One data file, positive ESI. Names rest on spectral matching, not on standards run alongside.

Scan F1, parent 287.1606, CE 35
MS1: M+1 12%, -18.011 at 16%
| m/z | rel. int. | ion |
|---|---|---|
| 60.0808 | 14 | C3H10N+ |
| 81.0699 | 4 | C6H9+ |
| 84.0444 | 3 |  |
| 85.0285 | 43 | C4H5O2+ |
| 99.0805 | 42 | C6H11O+ |
| 123.0806 | 5 | C8H11O+ |
| 127.0755 | 100 | C7H11O2+ |
| 130.0500 | 12 | C5H8NO3+ |
| 144.1017 | 6 | C7H14NO2+ |
| 145.0862 | 3 |  |
| 147.0764 | 7 | C5H11N2O3+ |
| 157.0497 | 13 | C7H9O4+ |
| 229.1072 | 21 | C11H17O5+ (C2H6N2 lost) |
Result: The ion is C13H23N2O5+. Likely class: Carboxylic acids and derivatives. It comes off at 4.5 min.

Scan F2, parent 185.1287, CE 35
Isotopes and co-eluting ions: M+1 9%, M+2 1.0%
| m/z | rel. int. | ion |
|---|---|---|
| 100.0757 | 7 | C5H10NO+ (C4H7NO lost) |
| 125.1074 | 23 | C7H13N2+ (C2H4O2 lost) |
| 126.0914 | 100 | C7H12NO+ (C2H5NO lost) |
| 127.0947 | 8 |  |
| 143.1180 | 18 | C7H15N2O+ (C2H2O lost) |
| 185.1286 | 21 | C9H17N2O2+ (precursor) |
Result: The ion is C9H17N2O2+. It comes off at 4.5 min.

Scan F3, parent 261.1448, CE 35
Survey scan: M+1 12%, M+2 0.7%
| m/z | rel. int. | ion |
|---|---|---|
| 84.0444 | 24 | C4H6NO+ |
| 86.0965 | 100 | C5H12N+ |
| 87.0998 | 5 |  |
| 130.0499 | 17 | C5H8NO3+ |
| 132.1020 | 53 | C6H14NO2+ |
| 133.1049 | 4 |  |
| 170.1172 | 3 | C9H16NO2+ (C2H5NO3 lost) |
| 198.1126 | 23 | C10H16NO3+ (CH5NO2 lost) |
| 244.1181 | 14 | C11H18NO5+ (NH3 lost) |
| 261.1446 | 4 | C11H21N2O5+ (precursor) |
Result: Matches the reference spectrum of gamma-Glutamylleucine. Formula C11H20N2O5, ion [M+H]+, structure CC(C)CC(N=C(O)CCC(N)C(=O)O)C(=O)O. Stereochemistry is not determined. Compound class: Organic acids and derivatives / Carboxylic acids and derivatives. It comes off at 4.5 min.

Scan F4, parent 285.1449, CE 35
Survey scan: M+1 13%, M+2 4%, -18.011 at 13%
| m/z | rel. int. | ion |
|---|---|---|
| 57.0336 | 8 | C3H5O+ |
| 60.0809 | 15 | C3H10N+ |
| 79.0543 | 9 | C6H7+ |
| 83.0492 | 63 | C5H7O+ |
| 84.0444 | 45 | C4H6NO+ |
| 85.0285 | 50 | C4H5O2+ |
| 93.0701 | 20 | C7H9+ |
| 97.0648 | 51 | C6H9O+ |
| 101.0710 | 18 | C4H9N2O+ |
| 102.0551 | 18 | C4H8NO2+ |
| 111.0805 | 64 | C7H11O+ |
| 114.0914 | 14 | C6H12NO+ |
| 121.0649 | 7 | C8H9O+ |
| 125.0598 | 20 | C7H9O2+ |
| 129.0660 | 34 | C5H9N2O2+ |
| 130.0500 | 100 | C5H8NO3+ |
| 139.0755 | 51 | C8H11O2+ |
| 141.1023 | 39 | C7H13N2O+ |
| 147.0764 | 33 | C5H11N2O3+ |
| 156.1021 | 50 | C8H14NO2+ |
| 165.1387 | 7 | C10H17N2+ |
| 169.0974 | 12 | C8H13N2O2+ |
| 198.0418 | 8 |  |
| 211.1080 | 72 | C10H15N2O3+ (C3H6O2 lost) |
| 226.0280 | 7 |  |
| 227.0916 | 20 | C11H15O5+ (C2H6N2 lost) |
| 240.1228 | 17 | C12H18NO4+ (CH3NO lost) |
| 240.1591 | 8 |  |
Result: Ion C13H21N2O5+, likely [M+H]+ of C13H20N2O5; structure open. Likely class: Carboxylic acids and derivatives. It comes off at 4.5 min.

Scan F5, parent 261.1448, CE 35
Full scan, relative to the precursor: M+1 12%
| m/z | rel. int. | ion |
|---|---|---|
| 84.0444 | 26 | C4H6NO+ |
| 86.0965 | 100 | C5H12N+ |
| 87.0998 | 6 |  |
| 130.0499 | 19 | C5H8NO3+ |
| 132.1020 | 58 | C6H14NO2+ |
| 133.1053 | 5 |  |
| 170.1177 | 3 | C9H16NO2+ (C2H5NO3 lost) |
| 198.1127 | 18 | C10H16NO3+ (CH5NO2 lost) |
| 244.1182 | 13 | C11H18NO5+ (NH3 lost) |
| 261.1451 | 4 | C11H21N2O5+ (precursor) |
Result: gamma-Glutamylleucine, C11H20N2O5, [M+H]+, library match (level 2). SMILES CC(C)CC(N=C(O)CCC(N)C(=O)O)C(=O)O Stereochemistry is not determined. (Carboxylic acids and derivatives). It comes off at 4.6 min.

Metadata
Instrument: Thermo Orbitrap Exploris 480
Preparation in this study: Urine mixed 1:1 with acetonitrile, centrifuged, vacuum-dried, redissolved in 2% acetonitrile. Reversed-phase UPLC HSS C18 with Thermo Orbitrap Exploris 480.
Sample metadata: run type: pooled QC; material: Urine; sample source: Solvent Mixture; chromatography: Reversed phase; ACQUITY UPLC HSS C18 (100 x 2.1mm,1.8um)
Study: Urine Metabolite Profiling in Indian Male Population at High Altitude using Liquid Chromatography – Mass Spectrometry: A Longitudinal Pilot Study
